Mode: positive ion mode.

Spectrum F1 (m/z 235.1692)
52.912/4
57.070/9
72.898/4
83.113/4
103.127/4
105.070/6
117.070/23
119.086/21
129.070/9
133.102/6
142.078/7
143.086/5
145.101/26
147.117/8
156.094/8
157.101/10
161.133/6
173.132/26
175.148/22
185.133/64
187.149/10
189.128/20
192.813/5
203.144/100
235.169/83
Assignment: Composition C15H23O2+; not identified further. RT 18.5 min.
Assigned peaks: m/z 57.070 C4H9+; m/z 105.070 C8H9+; m/z 117.070 C9H9+; m/z 119.086 C9H11+; m/z 129.070 C10H9+; m/z 133.102 C10H13+; m/z 145.101 C11H13+ (C4H10O2 lost); m/z 147.117 C11H15+ (C4H8O2 lost); m/z 157.101 C12H13+ (C3H10O2 lost); m/z 161.133 C12H17+ (C3H6O2 lost); m/z 173.132 C13H17+ (C2H6O2 lost); m/z 175.148 C13H19+ (C2H4O2 lost); m/z 185.133 C14H17+ (CH6O2 lost); m/z 187.149 C14H19+ (CH4O2 lost); m/z 189.128 C13H17O+ (C2H6O lost); m/z 203.144 C14H19O+ (CH4O lost); m/z 235.169 C15H23O2+ precursor

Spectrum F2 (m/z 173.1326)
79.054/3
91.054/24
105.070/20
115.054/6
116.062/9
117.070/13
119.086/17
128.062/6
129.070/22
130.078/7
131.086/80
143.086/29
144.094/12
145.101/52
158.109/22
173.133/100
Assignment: Composition C13H17+; not identified further. RT 18.7 min.
Assigned peaks: m/z 79.054 C6H7+ (C7H10 lost); m/z 91.054 C7H7+ (C6H10 lost); m/z 105.070 C8H9+ (C5H8 lost); m/z 115.054 C9H7+ (C4H10 lost); m/z 116.062 C9H8+•; m/z 117.070 C9H9+ (C4H8 lost); m/z 119.086 C9H11+ (C4H6 lost); m/z 129.070 C10H9+ (C3H8 lost); m/z 131.086 C10H11+ (C3H6 lost); m/z 143.086 C11H11+ (C2H6 lost); m/z 144.094 C11H12+•; m/z 145.101 C11H13+ (C2H4 lost); m/z 158.109 C12H14+•; m/z 173.133 C13H17+ precursor

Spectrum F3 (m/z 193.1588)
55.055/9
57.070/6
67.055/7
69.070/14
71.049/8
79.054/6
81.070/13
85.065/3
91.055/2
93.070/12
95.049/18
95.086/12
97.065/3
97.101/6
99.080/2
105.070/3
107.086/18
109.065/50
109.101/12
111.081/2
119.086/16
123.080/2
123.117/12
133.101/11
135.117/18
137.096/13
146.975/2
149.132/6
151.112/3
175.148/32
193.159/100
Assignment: Composition C13H21O+; not identified further. RT 18.5 min.
Assigned peaks: m/z 55.055 C4H7+; m/z 57.070 C4H9+; m/z 67.055 C5H7+; m/z 69.070 C5H9+; m/z 71.049 C4H7O+; m/z 79.054 C6H7+; m/z 81.070 C6H9+; m/z 85.065 C5H9O+; m/z 91.055 C7H7+; m/z 93.070 C7H9+; m/z 95.049 C6H7O+ (C7H14 lost); m/z 95.086 C7H11+ (C6H10O lost); m/z 97.065 C6H9O+ (C7H12 lost); m/z 97.101 C7H13+ (C6H8O lost); m/z 99.080 C6H11O+ (C7H10 lost); m/z 105.070 C8H9+ (C5H12O lost); m/z 107.086 C8H11+ (C5H10O lost); m/z 109.065 C7H9O+ (C6H12 lost); m/z 109.101 C8H13+ (C5H8O lost); m/z 111.081 C7H11O+ (C6H10 lost); m/z 119.086 C9H11+ (C4H10O lost); m/z 123.080 C8H11O+ (C5H10 lost); m/z 123.117 C9H15+ (C4H6O lost); m/z 133.101 C10H13+ (C3H8O lost); m/z 135.117 C10H15+ (C3H6O lost); m/z 137.096 C9H13O+ (C4H8 lost); m/z 149.132 C11H17+ (C2H4O lost); m/z 151.112 C10H15O+ (C3H6 lost); m/z 175.148 C13H19+ (H2O lost); m/z 193.159 C13H21O+ precursor
Possible structures for C13H20O [M+H]+ (probability): Ionone, CC(=O)C=CC1C(C)=CCCC1(C)C: 0.39; pseudoionone, CC(=O)C=CC=C(C)CCC=C(C)C: 0.10; 7-methyl-4-propan-2-yl-1,3,3a,4,5,7a-hexahydroinden-2-one, CC1=CCC(C(C)C)C2CC(=O)CC12: 0.04; other: 0.47

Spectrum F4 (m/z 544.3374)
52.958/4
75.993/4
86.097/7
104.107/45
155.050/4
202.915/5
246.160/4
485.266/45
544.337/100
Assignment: Likely formula C26H52NO7P ([M+Na]+, ion C26H52NNaO7P+). RT 18.4 min.
Assigned peaks: m/z 86.097 C5H12N+; m/z 104.107 C5H14NO+; m/z 155.050 C11H7O+; m/z 485.266 C23H43NaO7P+ (C3H9N lost); m/z 544.337 C26H52NNaO7P+ precursor

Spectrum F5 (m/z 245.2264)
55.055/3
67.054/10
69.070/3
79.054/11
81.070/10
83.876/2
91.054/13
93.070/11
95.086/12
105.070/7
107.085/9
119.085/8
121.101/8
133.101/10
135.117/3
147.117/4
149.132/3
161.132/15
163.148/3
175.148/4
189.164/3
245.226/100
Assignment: Composition C18H29+; not identified further. RT 18.4 min.
Assigned peaks: m/z 55.055 C4H7+; m/z 67.054 C5H7+; m/z 69.070 C5H9+; m/z 79.054 C6H7+; m/z 81.070 C6H9+; m/z 91.054 C7H7+; m/z 93.070 C7H9+; m/z 95.086 C7H11+; m/z 105.070 C8H9+; m/z 107.085 C8H11+; m/z 119.085 C9H11+; m/z 121.101 C9H13+; m/z 133.101 C10H13+; m/z 135.117 C10H15+; m/z 147.117 C11H15+ (C7H14 lost); m/z 149.132 C11H17+ (C7H12 lost); m/z 161.132 C12H17+ (C6H12 lost); m/z 163.148 C12H19+ (C6H10 lost); m/z 175.148 C13H19+ (C5H10 lost); m/z 189.164 C14H21+ (C4H8 lost); m/z 245.226 C18H29+ precursor

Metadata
Source: Camellia sinensis
Mass spectrometer: Thermo Q-Exactive Focus
Study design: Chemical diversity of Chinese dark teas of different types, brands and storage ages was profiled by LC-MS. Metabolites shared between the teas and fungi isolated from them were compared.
Material: dark tea leaves
Time: 2 years storage
Factory: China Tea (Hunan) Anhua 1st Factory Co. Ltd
Treatment: Huazhuan brick tea
Title: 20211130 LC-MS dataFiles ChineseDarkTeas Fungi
